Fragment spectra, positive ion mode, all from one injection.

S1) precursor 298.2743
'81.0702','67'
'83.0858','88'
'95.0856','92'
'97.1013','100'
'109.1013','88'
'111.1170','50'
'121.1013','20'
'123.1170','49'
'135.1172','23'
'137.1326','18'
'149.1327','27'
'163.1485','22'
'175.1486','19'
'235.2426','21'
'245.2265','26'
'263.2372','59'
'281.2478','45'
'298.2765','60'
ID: Not annotated. Retention time: 10.2 min.

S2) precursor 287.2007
'82.9451','5'
'85.0650','100' (C5H9O+)
'169.1014','23' (C13H13+ loss of C6H14O2)
'175.0153','11'
'183.1170','4' (C14H15+ loss of C5H12O2)
'209.1326','33' (C16H17+ loss of C3H10O2)
'211.1483','27' (C16H19+ loss of C3H8O2)
'225.1636','11' (C17H21+ loss of C2H6O2)
'227.1797','8' (C17H23+ loss of C2H4O2)
'251.1796','46' (C19H23+ loss of 2 H2O)
'269.1900','21' (C19H25O+ loss of H2O)
ID: Ion C19H27O2+, likely [M+H]+ of C19H26O2; structure open. Confidence 0.86. Retention time: 10.1 min.
Chance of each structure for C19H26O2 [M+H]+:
  CC12CCC3C(=CC=C4CC(O)CCC43C)C1CCC2=O 0.07
  19-Nor-4-hydroxyabieta-8,11,13-trien-7-one, CC(C)c1ccc2c(c1)C(=O)CC1C(C)(O)CCCC21C 0.04
  none of these 0.89

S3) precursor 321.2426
'81.0702','10' (C6H9+)
'93.0700','12' (C7H9+)
'95.0856','17' (C7H11+)
'107.0856','44' (C8H11+)
'109.1013','53' (C8H13+)
'121.1013','21' (C9H13+)
'123.1169','43' (C9H15+ loss of C11H18O3)
'135.1169','18' (C10H15+ loss of C10H18O3)
'147.1169','16' (C11H15+ loss of C9H18O3)
'149.1327','100' (C11H17+ loss of C9H16O3)
'159.1169','11' (C12H15+ loss of C8H18O3)
'184.8893','23'
'187.1483','11' (C14H19+ loss of C6H14O3)
'257.2267','26' (C19H29+ loss of CH2O2 + H2O)
'275.2374','15' (C19H31O+ loss of CH2O2)
'285.2216','44' (C20H29O+ loss of 2 H2O)
'303.2322','84' (C20H31O2+ loss of H2O)
'321.2408','23' (C20H33O3+ (precursor))
ID: The ion is C20H33O3+. Class: Prenol lipids. Confidence 1.00. Retention time: 10.1 min.

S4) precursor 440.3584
'85.1014','19' (C6H13+)
'89.0599','100' (C4H9O2+)
'90.9768','4'
'133.0861','50' (C6H13O3+)
'177.1125','15' (C8H17O4+)
'210.9749','5'
'229.2170','7' (C14H29O2+)
'283.1754','16' (C12H27O7+ loss of C10H23N)
'377.0587','4'
'423.3318','23' (C22H47O7+ loss of NH3)
ID: Ion C22H50NO7+, likely [M+NH4]+ of C22H46O7; structure open. Confidence 0.98. Retention time: 10.2 min.
Chance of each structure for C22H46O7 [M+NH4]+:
  CCCCCCCCCCOCCOCCOCCOCCOCCOCCO 0.45
  CC(C)CCCCCCCOCCOCCOCCOCCOCCOCCO 0.06
  none of these 0.49

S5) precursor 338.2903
'81.0701','5' (C6H9+)
'85.1017','17' (C6H13+)
'89.0598','100'
'91.8927','5'
'101.0598','5' (C5H9O2+)
'107.0858','9' (C8H11+)
'109.1010','11' (C8H13+)
'123.1170','7' (C9H15+)
'133.0861','48'
'147.1170','5' (C11H15+ loss of C6H25NO5)
'149.1326','22' (C11H17+ loss of C6H23NO5)
'151.0965','5' (C6H15O4+ loss of C11H25NO)
'177.1122','9'
'184.8886','6'
'195.1227','57' (C8H19O5+ loss of C9H21N)
'215.1998','4'
'303.2317','26'
'321.2672','51'
ID: Ion C17H40NO5+, likely [M+NH4]+ of C17H36O5; structure open. Confidence 0.96. Retention time: 9.9 min.
Chance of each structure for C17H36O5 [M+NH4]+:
  2-[2-[2-(2-nonoxyethoxy)ethoxy]ethoxy]ethanol, CCCCCCCCCOCCOCCOCCOCCO 0.34
  2-[2-[2-[2-(7-methyloctoxy)ethoxy]ethoxy]ethoxy]ethanol, CC(C)CCCCCCOCCOCCOCCOCCO 0.06
  none of these 0.60

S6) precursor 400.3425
'85.0286','100' (C4H5O2+)
'95.0855','7' (C7H11+)
'109.1013','5' (C8H13+)
'296.2953','10' (C19H38NO+ loss of C4H8O3)
'297.2983','46'
'341.2675','9'
'400.3425','74' (C23H46NO4+ (precursor))
ID: Level 3: CAR 16:0 | C23H45NO4 | [M+H]+. The spectrum gives chain length, not branching or attachment site. Retention time: 10.0 min.

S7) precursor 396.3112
'81.0701','8' (C6H9+)
'85.1012','7' (C6H13+)
'89.0597','18'
'93.0701','7' (C7H9+)
'95.0856','10' (C7H11+)
'107.0856','48' (C8H11+)
'109.1014','10' (C8H13+)
'123.1169','100' (C9H15+)
'133.0862','12'
'133.1013','10' (C10H13+)
'151.1116','14' (C10H15O+)
'169.1224','13' (C10H17O2+)
'175.1487','14' (C13H19+)
'193.1587','11' (C13H21O+)
'228.1962','37' (C13H26NO2+ loss of C10H16O2)
'313.7070','5'
'313.7450','5'
'379.3054','8'
ID: The ion is C23H42NO4+. Confidence 0.92. Retention time: 10.0 min.

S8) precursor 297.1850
'80.9482','9'
'82.9452','4'
'83.0857','5' (C6H11+)
'90.9768','9'
'91.0543','5' (C7H7+)
'95.0857','7' (C7H11+)
'107.0857','20' (C8H11+ loss of C12H14O2)
'109.1012','4' (C8H13+ loss of C12H12O2)
'149.0963','100' (C10H13O+ loss of C10H12O)
'213.1642','6' (C16H21+ loss of C4H4O2)
'255.1747','15' (C18H23O+ loss of C2H2O)
'297.1851','22' (C20H25O2+ (precursor))
ID: The ion is C20H25O2+. Confidence 1.00. Retention time: 9.9 min.

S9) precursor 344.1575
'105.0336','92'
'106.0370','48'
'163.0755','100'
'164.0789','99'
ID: Unassigned. Retention time: 10.4 min.

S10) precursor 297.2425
'81.0701','16' (C6H9+)
'83.0858','14' (C6H11+)
'95.0857','33' (C7H11+)
'107.0857','19' (C8H11+ loss of C10H22O3)
'109.1013','96' (C8H13+ loss of C10H20O3)
'111.0805','15' (C7H11O+ loss of C11H22O2)
'121.1013','22' (C9H13+ loss of C9H20O3)
'123.1169','27' (C9H15+ loss of C9H18O3)
'135.1170','15' (C10H15+ loss of C8H18O3)
'137.0962','45' (C9H13O+ loss of C9H20O2)
'137.1326','14' (C10H17+ loss of C8H16O3)
'139.1119','22' (C9H15O+ loss of C9H18O2)
'149.1327','40' (C11H17+ loss of C7H16O3)
'151.1484','12' (C11H19+ loss of C7H14O3)
'203.1797','19' (C15H23+ loss of C3H10O3)
'233.2267','19' (C17H29+ loss of CH2O2 + H2O)
'261.2217','18' (C18H29O+ loss of 2 H2O)
'279.2321','100' (C18H31O2+ loss of H2O)
ID: The ion is C18H33O3+. Confidence 1.00. Retention time: 10.1 min.

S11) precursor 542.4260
'87.0443','6' (C4H7O2+)
'89.0599','100' (C4H9O2+)
'91.8905','6'
'95.0858','5' (C7H11+)
'119.0856','8' (C9H11+)
'133.0861','76' (C6H13O3+)
'177.1126','20' (C8H17O4+)
'185.1181','8' (C10H17O3+)
'283.2637','7' (C18H35O2+)
'371.2285','29' (C16H35O9+ loss of C11H25N)
ID: Ion C27H60NO9+, likely [M+NH4]+ of C27H56O9; structure open. Confidence 0.97. Retention time: 10.4 min.
Chance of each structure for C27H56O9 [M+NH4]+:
  CCCCCCCCCCCOCCOCCOCCOCCOCCOCCOCCOCCO 0.18
  CCCCCCCCCC(C)OCCOCCOCCOCCOCCOCCOCCOCCO (in silico) 0.10
  CCCCCCCCC(CC)OCCOCCOCCOCCOCCOCCOCCOCCO (in silico) 0.04
  none of these 0.68

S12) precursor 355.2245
'81.0702','7' (C6H9+)
'82.9451','14'
'83.0856','23' (C6H11+)
'90.9767','7'
'95.0857','9' (C7H11+)
'98.9843','23' (H4O4P+)
'101.0962','24' (C6H13O+)
'107.0856','7' (C8H11+)
'109.1015','19' (C8H13+)
'123.1169','10' (C9H15+)
'125.0000','8' (C2H6O4P+)
'143.0106','11' (C2H8O5P+)
'151.1482','7' (C11H19+)
'199.0732','100' (C6H16O5P+ loss of C10H20O)
'213.1413','21'
'255.1360','20' (C10H24O5P+ loss of C6H12O)
'299.1619','11' (C12H28O6P+ loss of C4H8)
'324.3270','12'
ID: Ion C16H36O6P+, likely [M+H]+ of C16H35O6P; structure open. Confidence 0.95. Retention time: 10.3 min.
Chance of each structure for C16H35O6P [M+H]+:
  CCCCOCCOP(=O)(OCCCC)OCCOCCCC (in silico) 0.22
  none of these 0.78

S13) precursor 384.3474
'102.0915','20' (C5H12NO+)
'283.2635','100' (C18H35O2+ loss of C5H11NO)
'309.2792','6' (C20H37O2+ loss of C3H9NO)
'384.3481','16' (C23H46NO3+ (precursor))
ID: Ion formula probably C23H46NO3+. Confidence 0.85. Retention time: 10.1 min.
Chance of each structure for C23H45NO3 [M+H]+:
  2-[2-hydroxyethyl(methyl)amino]ethyl (Z)-octadec-9-enoate, CCCCCCCCC=CCCCCCCCC(=O)OCCN(C)CCO 0.10
  Serinolamide A, CCCCCCCCCCCCCC=CCCC(=O)N(C)C(CO)COC 0.03
  none of these 0.87

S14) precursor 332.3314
'91.0544','41' (C7H7+)
'240.2688','26' (C16H34N+ loss of C7H8)
'332.3315','100' (C23H42N+ (precursor))
ID: Benzyl-dimethyl-tetradecylammonium, CCCCCCCCCCCCCC[N+](C)(C)Cc1ccccc1 or a close isomer (C23H42N, [M]+). Class: Benzene and substituted derivatives. Confidence 0.99. Retention time: 10.1 min.
Chance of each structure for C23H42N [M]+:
  Benzyl-dimethyl-tetradecylammonium, CCCCCCCCCCCCCC[N+](C)(C)Cc1ccccc1 0.99
  none of these 0.01

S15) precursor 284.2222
'113.0234','100' (C5H5O3+ loss of C11H25N)
'168.1019','6' (C9H14NO2+ loss of C7H16O)
'224.1648','12' (C13H22NO2+ loss of C3H8O)
ID: Ion C16H30NO3+, likely [M+H]+ of C16H29NO3; structure open. Confidence 0.76. Retention time: 10.1 min.

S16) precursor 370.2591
'81.0700','7' (C6H9+)
'88.0758','100'
'91.8902','8'
'93.0699','5' (C7H9+)
'95.0855','10' (C7H11+)
'106.0864','25'
'109.1015','5' (C8H13+)
'111.0805','6' (C7H11O+)
'119.0859','5' (C9H11+)
'133.1014','6' (C10H13+)
'184.8881','5'
'194.1840','5'
'209.1176','13' (C12H17O3+ loss of C8H19NO2)
'237.1126','19'
'269.1393','9' (C14H21O5+ loss of C6H15N)
'309.2799','25'
'325.2014','11' (C18H29O5+ loss of C2H7N)
'325.3290','7'
ID: The ion is C20H36NO5+. Confidence 0.99. Retention time: 10.0 min.

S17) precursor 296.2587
'79.0546','14' (C6H7+)
'81.0702','55' (C6H9+)
'83.0858','29' (C6H11+)
'93.0700','31' (C7H9+)
'95.0856','51' (C7H11+)
'97.1012','16' (C7H13+ loss of C11H21NO2)
'107.0856','35' (C8H11+ loss of C10H23NO2)
'109.1012','36' (C8H13+ loss of C10H21NO2)
'121.1013','36' (C9H13+ loss of C9H21NO2)
'123.1168','17' (C9H15+ loss of C9H19NO2)
'135.1169','40' (C10H15+ loss of C8H19NO2)
'137.1330','12' (C10H17+ loss of C8H17NO2)
'149.1328','15' (C11H17+ loss of C7H17NO2)
'153.1276','63' (C10H17O+ loss of C8H17NO)
'233.2264','13' (C17H29+ loss of CH5NO2)
'243.2115','18' (C18H27+ loss of 2 H2O + NH3)
'261.2215','41' (C18H29O+ loss of H2O + NH3)
'279.2321','100' (C18H31O2+ loss of NH3)
ID: The ion is C18H34NO2+. Confidence 1.00. Retention time: 10.2 min.

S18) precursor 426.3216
'81.0702','9' (C6H9+)
'89.0600','7'
'93.0701','8' (C7H9+)
'107.0856','52' (C8H11+)
'109.1013','6' (C8H13+)
'123.1169','100' (C9H15+)
'133.0861','5'
'133.1012','8' (C10H13+)
'151.1120','16' (C10H15O+)
'163.1483','5' (C12H19+)
'169.1226','12' (C10H17O2+)
'180.1750','4' (C12H22N+)
'226.1804','66' (C13H24NO2+)
'258.2069','21' (C14H28NO3+ loss of C10H16O2)
'259.1902','6' (C14H27O4+ loss of C10H17NO)
'307.2633','7' (C20H35O2+ loss of C4H9NO3)
'385.1783','18'
ID: The ion is C24H44NO5+. Confidence 0.97. Retention time: 9.9 min.

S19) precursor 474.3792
'81.0702','1' (C6H9+)
'85.1013','1' (C6H13+)
'95.0858','1' (C7H11+)
'100.1122','3' (C6H14N+)
'109.1012','1' (C8H13+)
'119.0858','1' (C9H11+)
'123.1167','1' (C9H15+)
'144.1019','3' (C7H14NO2+)
'236.1487','7' (C10H22NO5+)
'313.2761','1'
'331.1315','3'
'373.1428','1'
'429.2038','1'
'444.1041','2'
'451.0546','1'
'458.1227','2'
'459.1270','3'
'474.3792','100' (C26H52NO6+ (precursor))
ID: Fragments are those of a lyso-DGTS or lyso-DGTA betaine lipid. Mass fits LDGTS 16:0, C26H51NO6, as [M+H]+. The spectrum gives chain length, not branching or attachment site. Retention time: 10.0 min.

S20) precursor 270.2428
'79.0545','3' (C6H7+ loss of C10H25NO2)
'81.0701','13' (C6H9+ loss of C10H23NO2)
'83.0858','7' (C6H11+ loss of C10H21NO2)
'93.0700','4' (C7H9+ loss of C9H23NO2)
'95.0856','15' (C7H11+ loss of C9H21NO2)
'97.1013','7' (C7H13+ loss of C9H19NO2)
'107.0857','4' (C8H11+ loss of C8H21NO2)
'109.1013','8' (C8H13+ loss of C8H19NO2)
'121.1012','11' (C9H13+ loss of C7H19NO2)
'123.1169','4' (C9H15+ loss of C7H17NO2)
'133.1014','3' (C10H13+ loss of C6H19NO2)
'135.1168','4' (C10H15+ loss of C6H17NO2)
'147.1171','3' (C11H15+ loss of C5H17NO2)
'203.1800','3' (C15H23+ loss of CH9NO2)
'221.1909','3' (C15H25O+ loss of CH7NO)
'238.2168','30' (C15H28NO+ loss of CH4O)
'253.2164','6' (C16H29O2+ loss of NH3)
'270.2431','100' (C16H32NO2+ (precursor))
ID: Ion C16H32NO2+, likely [M+H]+ of C16H31NO2; structure open. Confidence 0.87. Retention time: 10.0 min.
Chance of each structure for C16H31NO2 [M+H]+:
  COC(=O)CCCCCCCC=CCCCCCN (in silico) 0.11
  none of these 0.89

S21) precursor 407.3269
'81.0701','5' (C6H9+)
'83.0859','7' (C6H11+)
'89.0598','10'
'91.0543','4' (C7H7+)
'95.0856','7' (C7H11+)
'109.1014','6' (C8H13+)
'175.1484','17' (C13H19+)
'193.1585','12' (C13H21O+)
'195.1225','8'
'211.1690','8' (C13H23O2+ loss of C11H20N2O)
'228.1962','100' (C13H26NO2+ loss of C11H17NO)
ID: Ion formula probably C24H43N2O3+. Another ion of the same compound would help confirm this. Confidence 0.72. Retention time: 10.3 min.

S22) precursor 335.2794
'85.1014','27' (C6H13+)
'89.0599','100'
'107.0703','5' (C4H11O3+)
'133.0860','37'
'151.0966','6' (C6H15O4+ loss of C12H24O)
'177.1119','7'
'195.1230','19' (C8H19O5+ loss of C10H20)
ID: Ion C18H39O5+, likely [M+H]+ of C18H38O5; structure open. Class: Organooxygen compounds. Confidence 0.98. Retention time: 10.2 min.
Chance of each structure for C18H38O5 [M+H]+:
  2-[2-[2-(2-decoxyethoxy)ethoxy]ethoxy]ethanol, CCCCCCCCCCOCCOCCOCCOCCO 0.30
  2-[2-[2-[2-(3-methylnonoxy)ethoxy]ethoxy]ethoxy]ethanol, CCCCCCC(C)CCOCCOCCOCCOCCO 0.07
  2-[2-[2-[2-(8-methylnonoxy)ethoxy]ethoxy]ethoxy]ethanol, CC(C)CCCCCCCOCCOCCOCCOCCO 0.06
  2-[2-[2-[2-(7-methylnonoxy)ethoxy]ethoxy]ethoxy]ethanol, CCC(C)CCCCCCOCCOCCOCCOCCO 0.03
  none of these 0.54

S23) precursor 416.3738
'83.0494','5' (C5H7O+)
'287.0682','7'
'297.2791','100' (C19H37O2+ loss of C5H13NO2)
'343.1307','27'
'399.1933','7'
'416.3740','26' (C24H50NO4+ (precursor))
ID: The ion is C24H50NO4+. Confidence 0.98. Retention time: 10.2 min.

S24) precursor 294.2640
'85.1014','18' (C6H13+)
'89.0598','100'
'107.0704','5' (C4H11O3+ loss of C11H25NO)
'133.0860','31'
'151.0967','94' (C6H15O4+ loss of C9H21N)
'161.0962','4'
'203.1066','5'
'221.1176','11'
'277.2378','34' (C15H33O4+ loss of NH3)
ID: Ion C15H36NO4+, likely [M+NH4]+ of C15H32O4; structure open. Confidence 0.99. Retention time: 9.9 min.
Chance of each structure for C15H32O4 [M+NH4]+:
  2-[2-(2-nonoxyethoxy)ethoxy]ethanol, CCCCCCCCCOCCOCCOCCO 0.45
  2-[2-[2-(7-methyloctoxy)ethoxy]ethoxy]ethanol, CC(C)CCCCCCOCCOCCOCCO 0.04
  none of these 0.51

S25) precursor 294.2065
'161.0963','29' (C11H13O+ loss of C6H15NO2)
'165.0549','15' (C9H9O3+ loss of C8H19N)
'175.1119','8' (C12H15O+ loss of C5H13NO2)
'179.1067','7' (C11H15O2+ loss of C6H13NO)
'203.1068','39'
'221.1175','100' (C13H17O3+ loss of C4H11N)
ID: The ion is C17H28NO3+. Class: Benzene and substituted derivatives. Confidence 1.00. Retention time: 10.3 min.

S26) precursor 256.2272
'81.0701','75' (C6H9+ loss of C9H21NO2)
'83.0857','53' (C6H11+ loss of C9H19NO2)
'93.0699','16' (C7H9+ loss of C8H21NO2)
'95.0856','100' (C7H11+ loss of C8H19NO2)
'97.1012','76' (C7H13+ loss of C8H17NO2)
'107.0856','17' (C8H11+ loss of C7H19NO2)
'109.1012','54' (C8H13+ loss of C7H17NO2)
'111.1169','30' (C8H15+ loss of C7H15NO2)
'121.1012','48' (C9H13+ loss of C6H17NO2)
'123.1169','33' (C9H15+ loss of C6H15NO2)
'133.1012','27' (C10H13+ loss of C5H17NO2)
'135.1168','16' (C10H15+ loss of C5H15NO2)
'137.1325','20' (C10H17+ loss of C5H13NO2)
'139.1118','21' (C9H15O+ loss of C6H15NO)
'147.1169','29'
'203.1796','73' (C15H23+ loss of 2 H2O + NH3)
'221.1901','47' (C15H25O+ loss of H2O + NH3)
'256.2272','36' (C15H30NO2+ (precursor))
ID: The ion is C15H30NO2+. Confidence 0.99. Retention time: 10.0 min.

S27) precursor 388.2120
'91.0545','6' (C7H7+)
'105.0336','26' (C7H5O+)
'163.0756','100' (C10H11O2+)
'315.3278','4'
ID: The ion is C22H30NO5+. Confidence 0.96. Retention time: 10.3 min.

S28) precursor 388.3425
'88.0756','7' (C4H10NO+)
'89.0593','5'
'91.0542','43' (C7H7+)
'95.0856','8' (C7H11+)
'99.0443','5' (C5H7O2+)
'109.1012','5' (C8H13+)
'114.0914','10' (C6H12NO+)
'132.1020','100' (C6H14NO2+)
'141.0910','32' (C8H13O2+)
'169.1214','7'
'184.8889','13'
'237.1484','7'
'283.2635','89' (C18H35O2+ loss of C4H11NO2)
'296.3314','25' (C20H42N+ loss of C2H4O4)
'313.7032','7'
'313.7462','7'
'313.7764','5'
'388.3420','80' (C22H46NO4+ (precursor))
ID: Ion C22H46NO4+, likely [M+H]+ of C22H45NO4; structure open. Confidence 0.94. Retention time: 9.9 min.
Chance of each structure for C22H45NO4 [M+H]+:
  2-[bis(2-hydroxyethyl)amino]ethyl hexadecanoate, CCCCCCCCCCCCCCCC(=O)OCCN(CCO)CCO 0.43
  none of these 0.57

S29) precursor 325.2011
'111.0441','5' (C6H7O2+)
'153.0547','8' (C8H9O3+ loss of C10H20O2)
'181.0496','5' (C9H9O4+ loss of C9H20O)
'191.1067','5' (C12H15O2+ loss of C6H14O3)
'209.1174','100' (C12H17O3+ loss of C6H12O2)
'237.1123','88' (C13H17O4+ loss of C5H12O)
'269.1385','19' (C14H21O5+ loss of C4H8)
'293.1749','8' (C17H25O4+ loss of CH4O)
'325.2011','5' (C18H29O5+ (precursor))
ID: Ion formula probably C18H29O5+. Confidence 0.84. Retention time: 10.0 min.

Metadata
Source given for the study: Ocean Environmental Samples
Acquired on: Q Exactive
Setting: ocean, CCE P2107 cruise
Method: Q Exactive
Data set: 220420 CCEP2107JA EnvMetabOrbi
MassIVE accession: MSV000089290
